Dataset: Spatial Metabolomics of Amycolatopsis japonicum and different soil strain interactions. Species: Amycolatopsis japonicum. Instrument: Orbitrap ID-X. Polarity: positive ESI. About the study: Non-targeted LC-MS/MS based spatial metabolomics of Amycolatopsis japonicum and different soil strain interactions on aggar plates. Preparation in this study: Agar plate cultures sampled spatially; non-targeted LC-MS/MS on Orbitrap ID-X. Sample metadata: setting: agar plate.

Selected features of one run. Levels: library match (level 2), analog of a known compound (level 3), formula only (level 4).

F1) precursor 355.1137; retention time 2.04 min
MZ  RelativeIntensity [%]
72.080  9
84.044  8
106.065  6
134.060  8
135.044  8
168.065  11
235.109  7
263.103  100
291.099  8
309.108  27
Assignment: Likely formula C15H18N2O8 ([M+H]+, ion C15H19N2O8+). Likely class: Carboxylic acids and derivatives.
Assigned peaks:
- m/z 72.080 C4H10N+
- m/z 84.044 C4H6NO+
- m/z 106.065 C7H8N+
- m/z 134.060 C8H8NO+
- m/z 135.044 C8H7O2+
- m/z 168.065 C8H10NO3+
- m/z 263.103 C13H15N2O4+
- m/z 309.108 C14H17N2O6+

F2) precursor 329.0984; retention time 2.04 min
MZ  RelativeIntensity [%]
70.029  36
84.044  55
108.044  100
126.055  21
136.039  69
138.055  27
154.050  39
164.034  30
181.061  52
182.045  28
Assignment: The ion is C13H17N2O8+.
Assigned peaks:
- m/z 70.029 C3H4NO+
- m/z 84.044 C4H6NO+
- m/z 108.044 C6H6NO+
- m/z 126.055 C6H8NO2+
- m/z 136.039 C7H6NO2+
- m/z 138.055 C7H8NO2+
- m/z 154.050 C7H8NO3+
- m/z 164.034 C8H6NO3+
- m/z 181.061 C8H9N2O3+
- m/z 182.045 C8H8NO4+

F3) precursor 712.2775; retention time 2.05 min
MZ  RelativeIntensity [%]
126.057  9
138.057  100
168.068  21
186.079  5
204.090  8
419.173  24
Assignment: Not annotated.

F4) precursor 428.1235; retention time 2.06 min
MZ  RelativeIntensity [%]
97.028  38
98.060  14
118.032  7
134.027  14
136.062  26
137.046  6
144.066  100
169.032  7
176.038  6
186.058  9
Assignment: Likely formula C16H21N5O7S ([M+H]+, ion C16H22N5O7S+).
Possible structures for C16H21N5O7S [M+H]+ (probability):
- CC(=O)NC(CCSCC1OC(n2cnc3c(O)ncnc32)C(O)C1O)C(=O)O (in silico): 22%
- something else: 78%
Assigned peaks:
- m/z 97.028 C5H5O2+
- m/z 98.060 C5H8NO+
- m/z 118.032 C4H8NOS+
- m/z 134.027 C4H8NO2S+
- m/z 136.062 C5H6N5+
- m/z 137.046 C5H5N4O+
- m/z 144.066 C6H10NO3+
- m/z 169.032 C8H9O2S+
- m/z 176.038 C6H10NO3S+
- m/z 186.058 C8H12NO2S+

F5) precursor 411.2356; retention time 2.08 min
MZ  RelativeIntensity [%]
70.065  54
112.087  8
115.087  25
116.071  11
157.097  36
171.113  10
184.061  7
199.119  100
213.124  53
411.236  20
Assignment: Likely formula C18H30N6O5 ([M+H]+, ion C18H31N6O5+).
Possible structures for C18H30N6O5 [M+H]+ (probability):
- CC(=O)NC(CCCNC(=N)N)C(=O)N1CCCC1C(=O)N1CCCC1C(=O)O (in silico): 16%
- something else: 84%
Assigned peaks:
- m/z 70.065 C4H8N+
- m/z 112.087 C5H10N3+
- m/z 115.087 C5H11N2O+
- m/z 116.071 C5H10NO2+
- m/z 157.097 C7H13N2O2+
- m/z 171.113 C8H15N2O2+
- m/z 199.119 C8H15N4O2+
- m/z 213.124 C10H17N2O3+
- m/z 411.236 C18H31N6O5+ (precursor)

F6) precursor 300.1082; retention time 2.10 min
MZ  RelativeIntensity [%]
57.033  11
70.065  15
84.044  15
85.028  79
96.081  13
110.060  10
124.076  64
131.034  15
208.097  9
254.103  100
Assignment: Likely formula C13H17NO7 ([M+H]+, ion C13H18NO7+).
Assigned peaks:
- m/z 57.033 C3H5O+
- m/z 70.065 C4H8N+
- m/z 84.044 C4H6NO+
- m/z 85.028 C4H5O2+
- m/z 96.081 C6H10N+
- m/z 110.060 C6H8NO+
- m/z 124.076 C7H10NO+
- m/z 131.034 C5H7O4+
- m/z 208.097 C11H14NO3+
- m/z 254.103 C12H16NO5+

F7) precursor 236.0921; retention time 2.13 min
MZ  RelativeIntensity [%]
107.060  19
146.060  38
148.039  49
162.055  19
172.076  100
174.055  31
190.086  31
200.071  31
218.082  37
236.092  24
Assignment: Likely formula C12H13NO4 ([M+H]+, ion C12H14NO4+).
Assigned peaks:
- m/z 146.060 C9H8NO+
- m/z 148.039 C8H6NO2+
- m/z 162.055 C9H8NO2+
- m/z 172.076 C11H10NO+
- m/z 174.055 C10H8NO2+
- m/z 190.086 C11H12NO2+
- m/z 200.071 C12H10NO2+
- m/z 218.082 C12H12NO3+
- m/z 236.092 C12H14NO4+ (precursor)

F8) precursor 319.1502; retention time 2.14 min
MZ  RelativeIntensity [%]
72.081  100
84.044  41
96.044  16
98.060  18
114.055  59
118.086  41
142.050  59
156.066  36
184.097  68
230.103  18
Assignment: Likely formula C13H22N2O7 ([M+H]+, ion C13H23N2O7+).
Assigned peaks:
- m/z 72.081 C4H10N+
- m/z 84.044 C4H6NO+
- m/z 96.044 C5H6NO+
- m/z 98.060 C5H8NO+
- m/z 114.055 C5H8NO2+
- m/z 118.086 C5H12NO2+
- m/z 142.050 C6H8NO3+
- m/z 156.066 C7H10NO3+
- m/z 184.097 C9H14NO3+
- m/z 230.103 C10H16NO5+

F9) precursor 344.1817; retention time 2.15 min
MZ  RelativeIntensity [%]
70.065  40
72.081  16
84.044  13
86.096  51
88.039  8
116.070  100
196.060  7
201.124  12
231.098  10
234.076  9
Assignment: Likely formula C15H25N3O6 ([M+H]+, ion C15H26N3O6+).
Possible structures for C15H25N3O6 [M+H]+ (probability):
- Ile-Asp-Pro, CCC(C)C(N)C(=O)NC(CC(=O)O)C(=O)N1CCCC1C(=O)O: 49%
- Leu-Asp-Pro, CC(C)CC(N)C(=O)NC(CC(=O)O)C(=O)N1CCCC1C(=O)O: 11%
- something else: 40%
Assigned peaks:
- m/z 70.065 C4H8N+
- m/z 72.081 C4H10N+
- m/z 84.044 C4H6NO+
- m/z 86.096 C5H12N+
- m/z 88.039 C3H6NO2+
- m/z 116.070 C5H10NO2+
- m/z 196.060 C9H10NO4+
- m/z 201.124 C9H17N2O3+
- m/z 231.098 C9H15N2O5+
- m/z 234.076 C12H12NO4+

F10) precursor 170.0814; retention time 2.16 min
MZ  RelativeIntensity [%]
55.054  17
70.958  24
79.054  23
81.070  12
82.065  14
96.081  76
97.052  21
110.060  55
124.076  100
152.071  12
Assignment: The ion is C8H12NO3+. May be an in-source fragment.
Assigned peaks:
- m/z 55.054 C4H7+
- m/z 79.054 C6H7+
- m/z 81.070 C6H9+
- m/z 82.065 C5H8N+
- m/z 96.081 C6H10N+
- m/z 110.060 C6H8NO+
- m/z 124.076 C7H10NO+
- m/z 152.071 C8H10NO2+

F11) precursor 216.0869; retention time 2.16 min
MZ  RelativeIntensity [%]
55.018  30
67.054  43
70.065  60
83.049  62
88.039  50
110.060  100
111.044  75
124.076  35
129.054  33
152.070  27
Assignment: Likely formula C9H13NO5 ([M+H]+, ion C9H14NO5+).
Assigned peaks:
- m/z 55.018 C3H3O+
- m/z 67.054 C5H7+
- m/z 70.065 C4H8N+
- m/z 83.049 C5H7O+
- m/z 88.039 C3H6NO2+
- m/z 110.060 C6H8NO+
- m/z 111.044 C6H7O2+
- m/z 124.076 C7H10NO+
- m/z 129.054 C6H9O3+
- m/z 152.070 C8H10NO2+

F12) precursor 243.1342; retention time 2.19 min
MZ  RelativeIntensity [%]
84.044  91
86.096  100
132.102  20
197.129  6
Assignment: The ion is C11H19N2O4+. Likely class: Carboxylic acids and derivatives.
Assigned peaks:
- m/z 84.044 C4H6NO+
- m/z 86.096 C5H12N+
- m/z 132.102 C6H14NO2+
- m/z 197.129 C10H17N2O2+

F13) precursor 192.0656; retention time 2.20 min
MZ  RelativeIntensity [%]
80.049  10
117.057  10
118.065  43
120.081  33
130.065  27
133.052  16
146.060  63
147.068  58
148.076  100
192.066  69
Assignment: Likely formula C10H9NO3 ([M+H]+, ion C10H10NO3+).
Assigned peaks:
- m/z 80.049 C5H6N+
- m/z 117.057 C8H7N+•
- m/z 118.065 C8H8N+
- m/z 120.081 C8H10N+
- m/z 130.065 C9H8N+
- m/z 133.052 C8H7NO+•
- m/z 146.060 C9H8NO+
- m/z 147.068 C9H9NO+•
- m/z 148.076 C9H10NO+
- m/z 192.066 C10H10NO3+ (precursor)

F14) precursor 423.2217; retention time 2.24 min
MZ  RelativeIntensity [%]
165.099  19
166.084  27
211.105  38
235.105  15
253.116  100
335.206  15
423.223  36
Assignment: Likely formula C18H32N4O6 ([M+Na]+, ion C18H32N4NaO6+).
Possible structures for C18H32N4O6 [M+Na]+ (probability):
- CC(=O)NCCCCC(NC(=O)C(CCCCNC(C)=O)NC(C)=O)C(=O)O: 45%
- something else: 55%
Assigned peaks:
- m/z 165.099 C7H14N2NaO+
- m/z 166.084 C7H13NNaO2+
- m/z 211.105 C8H16N2NaO3+
- m/z 235.105 C10H16N2NaO3+
- m/z 253.116 C10H18N2NaO4+
- m/z 335.206 C15H28N4NaO3+
- m/z 423.223 C18H32N4NaO6+ (precursor)

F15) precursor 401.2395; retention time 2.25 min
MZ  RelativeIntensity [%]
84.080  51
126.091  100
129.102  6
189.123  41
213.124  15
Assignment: Likely formula C18H32N4O6 ([M+H]+, ion C18H33N4O6+).
Possible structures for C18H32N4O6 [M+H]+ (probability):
- CC(=O)NCCCCC(NC(=O)C(CCCCNC(C)=O)NC(C)=O)C(=O)O: 43%
- something else: 57%
Assigned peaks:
- m/z 84.080 C5H10N+
- m/z 126.091 C7H12NO+
- m/z 129.102 C6H13N2O+
- m/z 189.123 C8H17N2O3+
- m/z 213.124 C10H17N2O3+

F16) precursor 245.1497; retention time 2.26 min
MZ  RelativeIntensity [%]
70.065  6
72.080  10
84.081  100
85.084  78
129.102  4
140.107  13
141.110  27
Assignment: Likely formula C11H20N2O4 ([M+H]+, ion C11H21N2O4+).
Assigned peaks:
- m/z 70.065 C4H8N+
- m/z 72.080 C4H10N+
- m/z 84.081 C5H10N+
- m/z 129.102 C6H13N2O+
- m/z 140.107 C8H14NO+

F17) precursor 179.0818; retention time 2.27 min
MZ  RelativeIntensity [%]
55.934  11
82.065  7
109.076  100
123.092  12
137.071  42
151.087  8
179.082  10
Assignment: The ion is C9H11N2O2+.
Assigned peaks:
- m/z 82.065 C5H8N+
- m/z 109.076 C6H9N2+
- m/z 123.092 C7H11N2+
- m/z 137.071 C7H9N2O+
- m/z 151.087 C8H11N2O+
- m/z 179.082 C9H11N2O2+ (precursor)

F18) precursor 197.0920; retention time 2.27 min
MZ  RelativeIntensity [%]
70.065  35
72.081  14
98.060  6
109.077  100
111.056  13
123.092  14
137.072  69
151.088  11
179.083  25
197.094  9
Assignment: The ion is C9H13N2O3+.
Assigned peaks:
- m/z 70.065 C4H8N+
- m/z 72.081 C4H10N+
- m/z 98.060 C5H8NO+
- m/z 109.077 C6H9N2+
- m/z 111.056 C5H7N2O+
- m/z 123.092 C7H11N2+
- m/z 197.094 C9H13N2O3+ (precursor)

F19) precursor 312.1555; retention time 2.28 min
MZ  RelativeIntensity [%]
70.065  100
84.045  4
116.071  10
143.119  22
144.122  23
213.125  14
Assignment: Likely formula C14H21N3O5 ([M+H]+, ion C14H22N3O5+).
Possible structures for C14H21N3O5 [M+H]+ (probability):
- CC(=O)NCC(=O)N1CCCC1C(=O)N1CCCC1C(=O)O (in silico): 20%
- something else: 80%
Assigned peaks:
- m/z 70.065 C4H8N+
- m/z 84.045 C4H6NO+
- m/z 116.071 C5H10NO2+
- m/z 213.125 C13H15N3+•

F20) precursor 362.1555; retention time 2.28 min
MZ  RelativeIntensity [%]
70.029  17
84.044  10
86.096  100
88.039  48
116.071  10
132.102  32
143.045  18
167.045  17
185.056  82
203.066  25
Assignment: Likely formula C14H23N3O8 ([M+H]+, ion C14H24N3O8+).
Possible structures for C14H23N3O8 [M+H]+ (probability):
- Asp-Asp-Leu, CC(C)CC(NC(=O)C(CC(=O)O)NC(=O)C(N)CC(=O)O)C(=O)O: 13%
- Asp-Asp-Ile, CCC(C)C(NC(=O)C(CC(=O)O)NC(=O)C(N)CC(=O)O)C(=O)O: 13%
- something else: 74%
Assigned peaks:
- m/z 70.029 C3H4NO+
- m/z 84.044 C4H6NO+
- m/z 86.096 C5H12N+
- m/z 88.039 C3H6NO2+
- m/z 116.071 C5H10NO2+
- m/z 132.102 C6H14NO2+
- m/z 143.045 C5H7N2O3+
- m/z 167.045 C7H7N2O3+
- m/z 185.056 C7H9N2O4+
- m/z 203.066 C7H11N2O5+

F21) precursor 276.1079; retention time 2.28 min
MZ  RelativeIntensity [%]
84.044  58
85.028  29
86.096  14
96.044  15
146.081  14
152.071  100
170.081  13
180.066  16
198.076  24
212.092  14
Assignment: Likely formula C11H17NO7 ([M+H]+, ion C11H18NO7+).
Assigned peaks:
- m/z 84.044 C4H6NO+
- m/z 85.028 C4H5O2+
- m/z 86.096 C5H12N+
- m/z 96.044 C5H6NO+
- m/z 146.081 C6H12NO3+
- m/z 152.071 C8H10NO2+
- m/z 170.081 C8H12NO3+
- m/z 180.066 C9H10NO3+
- m/z 198.076 C9H12NO4+
- m/z 212.092 C10H14NO4+

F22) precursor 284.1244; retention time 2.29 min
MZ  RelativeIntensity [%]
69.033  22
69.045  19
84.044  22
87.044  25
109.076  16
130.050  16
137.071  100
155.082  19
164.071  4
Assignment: Likely formula C12H17N3O5 ([M+H]+, ion C12H18N3O5+).
Possible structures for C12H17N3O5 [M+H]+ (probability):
- O=C(O)CCC(NC(=O)CCCn1cccn1)C(=O)O (in silico): 15%
- something else: 85%
Assigned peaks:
- m/z 69.033 C4H5O+
- m/z 69.045 C3H5N2+
- m/z 84.044 C4H6NO+
- m/z 87.044 C4H7O2+
- m/z 109.076 C6H9N2+
- m/z 130.050 C5H8NO3+
- m/z 137.071 C7H9N2O+
- m/z 155.082 C7H11N2O2+
- m/z 164.071 C9H10NO2+

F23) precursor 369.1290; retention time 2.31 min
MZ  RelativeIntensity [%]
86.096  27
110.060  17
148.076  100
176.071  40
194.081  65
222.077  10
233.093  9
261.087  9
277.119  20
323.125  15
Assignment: Tentative composition C16H21N2O8+.
Assigned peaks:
- m/z 86.096 C5H12N+
- m/z 110.060 C6H8NO+
- m/z 148.076 C9H10NO+
- m/z 176.071 C10H10NO2+
- m/z 194.081 C10H12NO3+
- m/z 261.087 C13H13N2O4+
- m/z 277.119 C14H17N2O4+

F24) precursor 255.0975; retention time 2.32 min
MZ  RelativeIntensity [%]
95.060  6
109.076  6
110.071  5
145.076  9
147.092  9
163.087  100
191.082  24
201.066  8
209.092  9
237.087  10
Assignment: The ion is C11H15N2O5+.
Assigned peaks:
- m/z 95.060 C5H7N2+
- m/z 109.076 C6H9N2+
- m/z 145.076 C9H9N2+
- m/z 147.092 C9H11N2+
- m/z 163.087 C9H11N2O+
- m/z 191.082 C10H11N2O2+
- m/z 201.066 C11H9N2O2+
- m/z 209.092 C10H13N2O3+
- m/z 237.087 C11H13N2O4+

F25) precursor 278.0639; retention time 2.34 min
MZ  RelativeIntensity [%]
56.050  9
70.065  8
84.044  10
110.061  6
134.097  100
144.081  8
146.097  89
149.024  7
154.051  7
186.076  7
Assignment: Formula only (level 4): C14H12FNO2S, [M+H]+.
Assigned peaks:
- m/z 56.050 C3H6N+
- m/z 70.065 C4H8N+
- m/z 84.044 C4H6NO+

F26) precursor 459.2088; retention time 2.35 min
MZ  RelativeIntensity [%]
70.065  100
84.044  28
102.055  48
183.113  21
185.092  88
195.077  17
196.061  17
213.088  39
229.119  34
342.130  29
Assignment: Likely formula C19H30N4O9 ([M+H]+, ion C19H31N4O9+).
Possible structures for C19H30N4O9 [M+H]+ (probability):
- CC(C)C(NC(=O)C(CCC(=O)O)NC(=O)C1CCCN1C(=O)C(N)CC(=O)O)C(=O)O (in silico): 15%
- something else: 85%
Assigned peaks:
- m/z 70.065 C4H8N+
- m/z 84.044 C4H6NO+
- m/z 102.055 C4H8NO2+
- m/z 183.113 C9H15N2O2+
- m/z 185.092 C8H13N2O3+
- m/z 195.077 C9H11N2O3+
- m/z 196.061 C9H10NO4+
- m/z 213.088 C9H13N2O4+
- m/z 229.119 C10H17N2O4+
- m/z 342.130 C14H20N3O7+

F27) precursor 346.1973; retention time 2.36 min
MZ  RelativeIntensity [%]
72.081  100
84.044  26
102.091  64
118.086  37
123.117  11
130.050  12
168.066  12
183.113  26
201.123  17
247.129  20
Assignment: Likely formula C15H27N3O6 ([M+H]+, ion C15H28N3O6+).
Assigned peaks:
- m/z 72.081 C4H10N+
- m/z 84.044 C4H6NO+
- m/z 102.091 C5H12NO+
- m/z 118.086 C5H12NO2+
- m/z 123.117 C9H15+
- m/z 130.050 C5H8NO3+
- m/z 168.066 C8H10NO3+
- m/z 183.113 C9H15N2O2+
- m/z 201.123 C9H17N2O3+
- m/z 247.129 C10H19N2O5+

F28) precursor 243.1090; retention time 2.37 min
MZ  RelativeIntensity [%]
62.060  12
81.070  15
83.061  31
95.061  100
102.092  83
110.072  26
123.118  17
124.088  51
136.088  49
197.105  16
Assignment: The ion is C9H15N4O4+.
Assigned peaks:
- m/z 62.060 C2H8NO+
- m/z 81.070 C6H9+
- m/z 83.061 C4H7N2+
- m/z 95.061 C5H7N2+
- m/z 102.092 C5H12NO+
- m/z 110.072 C5H8N3+

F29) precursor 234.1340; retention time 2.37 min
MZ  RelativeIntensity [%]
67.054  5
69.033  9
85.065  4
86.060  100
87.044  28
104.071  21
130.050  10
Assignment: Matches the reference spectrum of Hopantenic acid. Formula C10H19NO5, ion [M+H]+, structure CC(C)(CO)C(O)C(=O)NCCCC(=O)O.
Assigned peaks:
- m/z 67.054 C5H7+
- m/z 69.033 C4H5O+
- m/z 85.065 C5H9O+
- m/z 86.060 C4H8NO+
- m/z 87.044 C4H7O2+ from *CCCC(=O)O
- m/z 104.071 C4H10NO2+ from *NCCCC(=O)O
- m/z 130.050 C5H8NO3+ from *C(=O)NCCCC(=O)O

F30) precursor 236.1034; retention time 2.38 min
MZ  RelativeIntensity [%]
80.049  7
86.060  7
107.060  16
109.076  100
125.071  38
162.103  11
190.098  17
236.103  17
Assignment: Likely formula C11H13N3O3 ([M+H]+, ion C11H14N3O3+).
Possible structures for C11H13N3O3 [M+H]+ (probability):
- Cc1cnc(CN2C(=O)CCC2C(=O)O)cn1 (in silico): 14%
- Cc1nccnc1CN1C(=O)CCC1C(=O)O (in silico): 3%
- something else: 83%
Assigned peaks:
- m/z 80.049 C5H6N+
- m/z 86.060 C4H8NO+
- m/z 107.060 C6H7N2+
- m/z 109.076 C6H9N2+
- m/z 125.071 C6H9N2O+
- m/z 162.103 C9H12N3+
- m/z 190.098 C10H12N3O+
- m/z 236.103 C11H14N3O3+ (precursor)

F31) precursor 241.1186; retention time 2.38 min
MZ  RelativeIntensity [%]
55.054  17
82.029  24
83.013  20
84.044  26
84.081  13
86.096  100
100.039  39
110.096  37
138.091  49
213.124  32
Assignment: The ion is C11H17N2O4+. Likely class: Carboxylic acids and derivatives.
Assigned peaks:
- m/z 55.054 C4H7+
- m/z 82.029 C4H4NO+
- m/z 83.013 C4H3O2+
- m/z 84.044 C4H6NO+
- m/z 84.081 C5H10N+
- m/z 86.096 C5H12N+
- m/z 100.039 C4H6NO2+
- m/z 110.096 C7H12N+
- m/z 138.091 C8H12NO+
- m/z 213.124 C10H17N2O3+

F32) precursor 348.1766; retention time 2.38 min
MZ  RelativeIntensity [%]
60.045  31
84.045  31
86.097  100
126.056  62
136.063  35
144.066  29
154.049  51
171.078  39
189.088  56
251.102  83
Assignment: Likely formula C14H25N3O7 ([M+H]+, ion C14H26N3O7+).
Assigned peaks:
- m/z 60.045 C2H6NO+
- m/z 84.045 C4H6NO+
- m/z 86.097 C5H12N+
- m/z 126.056 C6H8NO2+
- m/z 136.063 C7H8N2O+•
- m/z 154.049 C7H8NO3+
- m/z 189.088 C10H11N3O+•
- m/z 251.102 C12H15N2O4+

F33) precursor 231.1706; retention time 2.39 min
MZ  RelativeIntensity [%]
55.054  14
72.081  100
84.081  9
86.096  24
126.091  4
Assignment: ValylIsoleucine, C11H22N2O3, [M+H]+, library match (level 2). SMILES CCC(C)C(NC(=O)C(N)C(C)C)C(=O)O A positional isomer or stereoisomer could give the same spectrum.
Assigned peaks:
- m/z 55.054 C4H7+
- m/z 72.081 C4H10N+
- m/z 84.081 C5H10N+
- m/z 86.096 C5H12N+

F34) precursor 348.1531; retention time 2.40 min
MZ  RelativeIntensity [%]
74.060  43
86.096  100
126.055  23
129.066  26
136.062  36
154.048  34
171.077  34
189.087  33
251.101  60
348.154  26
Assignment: Likely formula C15H23N3O5 ([M+Na]+, ion C15H23N3NaO5+).
Possible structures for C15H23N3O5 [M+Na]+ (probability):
- O=C(O)C1CCCN1C(=O)C1CCCN1C(=O)C1CC(O)CN1: 17%
- CC(=O)NC(C)C(=O)N1CCCC1C(=O)N1CCCC1C(=O)O (in silico): 5%
- something else: 78%
Assigned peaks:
- m/z 74.060 C3H8NO+
- m/z 86.096 C5H12N+
- m/z 126.055 C6H8NO2+
- m/z 129.066 C5H9N2O2+
- m/z 154.048 C5H9NNaO3+
- m/z 171.077 C7H11N2O3+
- m/z 189.087 C7H13N2O4+
- m/z 251.101 C10H16N2NaO4+
- m/z 348.154 C15H23N3NaO5+ (precursor)

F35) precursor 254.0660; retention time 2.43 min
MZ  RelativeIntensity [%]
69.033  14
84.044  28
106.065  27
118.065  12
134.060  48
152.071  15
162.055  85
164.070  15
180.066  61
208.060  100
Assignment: The ion is C11H12NO6+.
Assigned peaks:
- m/z 69.033 C4H5O+
- m/z 84.044 C4H6NO+
- m/z 106.065 C7H8N+
- m/z 118.065 C8H8N+
- m/z 134.060 C8H8NO+
- m/z 152.071 C8H10NO2+
- m/z 162.055 C9H8NO2+
- m/z 164.070 C9H10NO2+
- m/z 180.066 C9H10NO3+
- m/z 208.060 C10H10NO4+

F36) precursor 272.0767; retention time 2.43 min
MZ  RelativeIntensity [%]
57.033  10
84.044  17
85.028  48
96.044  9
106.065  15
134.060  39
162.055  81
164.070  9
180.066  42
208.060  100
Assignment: Likely formula C11H13NO7 ([M+H]+, ion C11H14NO7+). Likely class: Carboxylic acids and derivatives.
Assigned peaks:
- m/z 57.033 C3H5O+
- m/z 84.044 C4H6NO+
- m/z 85.028 C4H5O2+
- m/z 96.044 C5H6NO+
- m/z 106.065 C7H8N+
- m/z 134.060 C8H8NO+
- m/z 162.055 C9H8NO2+
- m/z 164.070 C9H10NO2+
- m/z 180.066 C9H10NO3+
- m/z 208.060 C10H10NO4+

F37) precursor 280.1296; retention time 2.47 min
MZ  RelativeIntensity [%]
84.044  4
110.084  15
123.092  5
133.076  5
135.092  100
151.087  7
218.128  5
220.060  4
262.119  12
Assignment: Best formula C13H17N3O4 as [M+H]+; not identified further.
Assigned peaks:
- m/z 84.044 C4H6NO+
- m/z 123.092 C7H11N2+
- m/z 133.076 C8H9N2+
- m/z 135.092 C8H11N2+
- m/z 151.087 C8H11N2O+
- m/z 218.128 C12H16N3O+
- m/z 220.060 C11H10NO4+
- m/z 262.119 C13H16N3O3+

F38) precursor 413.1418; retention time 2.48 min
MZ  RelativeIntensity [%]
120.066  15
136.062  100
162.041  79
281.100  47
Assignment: Level 2: N6-Threonylcarbamoyladenosine | C15H20N6O8 | [M+H]+ | CC(O)C(NC(=O)Nc1ncnc2c1ncn2C1OC(CO)C(O)C1O)C(=O)O.
Assigned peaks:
- m/z 120.066 C4H10NO3+ from *NC(C(=O)O)C(C)O
- m/z 136.062 C5H6N5+ protonated adenine
- m/z 162.041 C6H4N5O+
- m/z 281.100 C10H13N6O4+ from *n1cnc2c(NC(=O)NC(C(=O)O)C(C)O)ncnc21
